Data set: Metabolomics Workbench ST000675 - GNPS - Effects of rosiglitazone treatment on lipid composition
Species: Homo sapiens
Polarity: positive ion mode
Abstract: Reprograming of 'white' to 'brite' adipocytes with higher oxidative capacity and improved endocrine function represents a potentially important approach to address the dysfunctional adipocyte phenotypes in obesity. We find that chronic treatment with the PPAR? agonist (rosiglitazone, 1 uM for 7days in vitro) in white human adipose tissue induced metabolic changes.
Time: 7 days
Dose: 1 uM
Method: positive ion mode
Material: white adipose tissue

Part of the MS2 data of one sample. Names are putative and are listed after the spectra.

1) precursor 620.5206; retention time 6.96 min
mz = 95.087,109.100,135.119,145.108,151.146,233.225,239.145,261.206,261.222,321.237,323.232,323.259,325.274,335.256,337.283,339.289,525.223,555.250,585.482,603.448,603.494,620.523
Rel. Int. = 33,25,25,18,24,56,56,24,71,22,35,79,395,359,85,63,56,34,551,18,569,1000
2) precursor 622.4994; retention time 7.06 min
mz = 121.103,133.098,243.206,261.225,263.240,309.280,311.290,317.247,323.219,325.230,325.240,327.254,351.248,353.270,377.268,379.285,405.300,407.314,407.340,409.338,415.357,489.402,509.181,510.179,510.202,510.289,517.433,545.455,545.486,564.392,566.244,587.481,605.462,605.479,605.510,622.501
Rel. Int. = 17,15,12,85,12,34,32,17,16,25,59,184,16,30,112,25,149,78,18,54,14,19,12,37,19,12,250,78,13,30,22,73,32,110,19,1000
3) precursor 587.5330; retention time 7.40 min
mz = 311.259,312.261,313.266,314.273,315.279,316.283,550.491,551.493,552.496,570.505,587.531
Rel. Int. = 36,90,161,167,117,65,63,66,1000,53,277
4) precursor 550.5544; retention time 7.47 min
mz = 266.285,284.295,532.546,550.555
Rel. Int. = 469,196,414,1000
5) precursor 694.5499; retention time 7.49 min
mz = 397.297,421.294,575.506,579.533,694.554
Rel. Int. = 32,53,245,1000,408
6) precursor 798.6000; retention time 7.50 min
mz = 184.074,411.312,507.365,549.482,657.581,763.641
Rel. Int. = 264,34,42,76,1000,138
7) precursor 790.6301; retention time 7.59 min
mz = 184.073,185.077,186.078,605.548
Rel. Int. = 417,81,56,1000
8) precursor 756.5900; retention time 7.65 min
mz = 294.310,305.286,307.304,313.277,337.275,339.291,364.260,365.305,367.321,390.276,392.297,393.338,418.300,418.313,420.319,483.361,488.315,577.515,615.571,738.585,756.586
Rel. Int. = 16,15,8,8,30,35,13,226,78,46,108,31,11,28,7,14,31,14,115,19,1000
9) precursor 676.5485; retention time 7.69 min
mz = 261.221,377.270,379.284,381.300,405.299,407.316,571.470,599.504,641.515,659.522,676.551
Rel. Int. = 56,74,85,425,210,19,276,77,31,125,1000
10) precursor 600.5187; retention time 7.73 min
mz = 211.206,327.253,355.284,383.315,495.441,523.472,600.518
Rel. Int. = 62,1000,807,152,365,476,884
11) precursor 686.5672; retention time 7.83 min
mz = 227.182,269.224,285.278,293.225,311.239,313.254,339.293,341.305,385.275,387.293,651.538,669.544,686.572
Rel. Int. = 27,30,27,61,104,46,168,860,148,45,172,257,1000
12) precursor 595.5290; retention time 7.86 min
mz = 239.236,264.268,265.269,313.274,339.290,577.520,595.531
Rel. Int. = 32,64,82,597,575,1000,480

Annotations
1 (620.5206): Fragments are those of a diacylglycerol. Mass fits DG 17:1_18:3, C38H66O5, as [M+NH4]+.
Annotated peaks: 620.523 C38H70NO5+ precursor | 603.494 C38H67O5+ (loss of NH3) | 339.289 C21H39O3+ | 325.274 C20H37O3+ | 323.259 C20H35O3+ | 261.222 C18H29O+ | 261.206 C14H29O4+ | 233.225 C17H29+
2 (622.4994): Composition C37H68NO6+; not identified further. Likely class: Glycerolipids.
Annotated peaks: 622.501 C37H68NO6+ precursor | 605.479 C37H65O6+ (loss of NH3) | 545.455 C35H61O4+ (loss of C2H7NO2) | 415.357 C28H47O2+ | 407.314 C25H43O4+ | 405.300 C25H41O4+ | 379.285 C23H39O4+ | 377.268 C23H37O4+ | 353.270 C21H37O4+ | 327.254 C19H35O4+ | 325.240 C22H31NO+• | 317.247 C21H33O2+ | 309.280 C20H37O2+
3 (587.5330): Formula only (level 4): ion C34H71N2O5+; adduct uncertain.
Annotated peaks: 587.531 C34H71N2O5+ precursor | 570.505 C34H68NO5+ (loss of NH3) | 552.496 C34H66NO4+ (loss of H2O + NH3) | 316.283 C18H38NO3+ | 315.279 C21H35N2+ | 314.273 C21H34N2+• | 313.266 C21H33N2+
4 (550.5544): Composition C36H72NO2+; not identified further. Estimated probability 1.00.
Annotated peaks: 550.555 C36H72NO2+ precursor | 532.546 C36H70NO+ (loss of H2O) | 284.295 C18H38NO+ | 266.285 C18H36N+
5 (694.5499): No annotation.
6 (798.6000): Composition C45H85NO8P+; not identified further. Likely class: Glycerophospholipids.
Annotated peaks: 657.581 C43H77O4+ (loss of C2H8NO4P) | 184.074 C5H15NO4P+
7 (790.6301): Composition C44H89NO8P+; not identified further. Likely class: Glycerophospholipids. Estimated probability 0.93.
Annotated peaks: 605.548 C39H73O4+ (loss of C5H16NO4P) | 184.073 C5H15NO4P+
8 (756.5900): Lipid PE O-38:3 (C43H82NO7P, [M+H]+); chains and positions are not fixed.
Annotated peaks: 756.586 C43H83NO7P+ precursor | 738.585 C43H81NO6P+ (loss of H2O) | 615.571 C41H75O3+ (loss of C2H8NO4P) | 577.515 C37H69O4+ (loss of C6H14NO3P) | 488.315 C25H47NO6P+ | 483.361 C28H52O4P+ | 392.297 C27H38NO+ | 367.321 C23H43O3+ | 365.305 C23H41O3+ | 364.260 C18H39NO4P+ | 339.291 C21H39O3+ | 337.275 C21H37O3+ | 305.286 C21H37O+
9 (676.5485): Likely formula C41H70O6 ([M+NH4]+, ion C41H74NO6+). Likely class: Glycerolipids.
Annotated peaks: 676.551 C41H74NO6+ precursor | 659.522 C41H71O6+ (loss of NH3) | 641.515 C41H69O5+ (loss of H2O + NH3) | 599.504 C39H67O4+ (loss of C2H7NO2) | 571.470 C37H63O4+ (loss of C4H11NO2) | 407.316 C25H43O4+ | 405.299 C25H41O4+ | 381.300 C23H41O4+ | 379.284 C23H39O4+ | 377.270 C23H37O4+ | 261.221 C18H29O+
10 (600.5187): Likely formula C35H66O6 ([M+NH4]+, ion C35H70NO6+). Likely class: Glycerolipids. Estimated probability 0.99.
Annotated peaks: 600.518 C35H70NO6+ precursor | 523.472 C33H63O4+ (loss of C2H7NO2) | 495.441 C31H59O4+ (loss of C4H11NO2) | 383.315 C23H43O4+ | 355.284 C21H39O4+ | 327.253 C19H35O4+ | 211.206 C14H27O+
11 (686.5672): Fragments are those of a diacylglycerol. Mass fits DG 18:0_22:6, C43H72O5, as [M+NH4]+.
Annotated peaks: 686.572 C43H76NO5+ precursor | 669.544 C43H73O5+ (loss of NH3) | 651.538 C43H71O4+ (loss of H2O + NH3) | 385.275 C25H37O3+ | 341.305 C21H41O3+ | 339.293 C24H37N+• | 313.254 C22H33O+ | 311.239 C22H31O+ | 293.225 C22H29+
12 (595.5290): Composition C37H71O5+; not identified further. Likely class: Glycerolipids. Estimated probability 1.00.
Annotated peaks: 595.531 C37H71O5+ precursor | 577.520 C37H69O4+ (loss of H2O) | 339.290 C21H39O3+ | 313.274 C19H37O3+
